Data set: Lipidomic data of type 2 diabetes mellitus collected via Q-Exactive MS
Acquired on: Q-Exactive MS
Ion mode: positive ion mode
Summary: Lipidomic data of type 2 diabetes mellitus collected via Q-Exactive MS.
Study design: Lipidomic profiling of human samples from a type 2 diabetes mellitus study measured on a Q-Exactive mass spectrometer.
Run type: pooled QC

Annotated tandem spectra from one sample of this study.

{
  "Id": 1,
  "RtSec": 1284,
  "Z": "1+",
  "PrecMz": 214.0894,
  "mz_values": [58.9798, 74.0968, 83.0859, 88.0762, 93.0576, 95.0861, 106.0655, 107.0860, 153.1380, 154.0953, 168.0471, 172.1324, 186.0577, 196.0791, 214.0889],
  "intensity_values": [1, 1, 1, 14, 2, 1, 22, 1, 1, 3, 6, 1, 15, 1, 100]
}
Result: Composition C10H16NO2S+; not identified further.
Peaks:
  m/z 74.0968 C4H12N+
  m/z 83.0859 C6H11+
  m/z 88.0762 C4H10NO+
  m/z 95.0861 C7H11+
  m/z 106.0655 C7H8N+
  m/z 196.0791 C10H14NOS+ (H2O lost)
  m/z 214.0889 C10H16NO2S+ precursor

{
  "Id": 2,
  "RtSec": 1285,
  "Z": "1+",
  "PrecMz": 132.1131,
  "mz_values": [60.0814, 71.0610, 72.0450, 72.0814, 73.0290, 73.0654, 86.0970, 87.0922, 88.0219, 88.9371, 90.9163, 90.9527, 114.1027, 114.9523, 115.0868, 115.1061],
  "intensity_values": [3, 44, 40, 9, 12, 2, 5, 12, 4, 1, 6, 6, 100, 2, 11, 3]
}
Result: Composition C5H14N3O+; not identified further.
Peaks:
  m/z 71.0610 C3H7N2+ (C2H7NO lost)
  m/z 72.0450 C3H6NO+ (C2H8N2 lost)
  m/z 72.0814 C4H10N+ (CH4N2O lost)
  m/z 87.0922 C4H11N2+ (CH3NO lost)
  m/z 114.1027 C5H12N3+ (H2O lost)
  m/z 115.0868 C5H11N2O+ (NH3 lost)

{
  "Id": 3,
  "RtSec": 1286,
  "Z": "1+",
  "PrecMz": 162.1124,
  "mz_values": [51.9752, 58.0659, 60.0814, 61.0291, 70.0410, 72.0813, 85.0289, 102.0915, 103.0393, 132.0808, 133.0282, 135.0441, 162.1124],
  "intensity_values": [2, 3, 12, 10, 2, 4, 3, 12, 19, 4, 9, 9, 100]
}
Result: Composition C7H16NO3+; not identified further.
Peaks:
  m/z 58.0659 C3H8N+
  m/z 60.0814 C3H10N+
  m/z 61.0291 C2H5O2+
  m/z 72.0813 C4H10N+ (C3H6O3 lost)
  m/z 85.0289 C4H5O2+ (C3H11NO lost)
  m/z 102.0915 C5H12NO+ (C2H4O2 lost)
  m/z 103.0393 C4H7O3+ (C3H9N lost)
  m/z 162.1124 C7H16NO3+ precursor

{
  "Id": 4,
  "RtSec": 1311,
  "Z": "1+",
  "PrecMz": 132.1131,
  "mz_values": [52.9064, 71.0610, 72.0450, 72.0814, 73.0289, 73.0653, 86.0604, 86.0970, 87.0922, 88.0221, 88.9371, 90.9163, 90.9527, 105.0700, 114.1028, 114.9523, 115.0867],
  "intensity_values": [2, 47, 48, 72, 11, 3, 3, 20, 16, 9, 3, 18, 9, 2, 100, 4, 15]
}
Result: Composition C5H14N3O+; not identified further.
Peaks:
  m/z 71.0610 C3H7N2+ (C2H7NO lost)
  m/z 72.0450 C3H6NO+ (C2H8N2 lost)
  m/z 72.0814 C4H10N+ (CH4N2O lost)
  m/z 87.0922 C4H11N2+ (CH3NO lost)
  m/z 114.1028 C5H12N3+ (H2O lost)
  m/z 115.0867 C5H11N2O+ (NH3 lost)
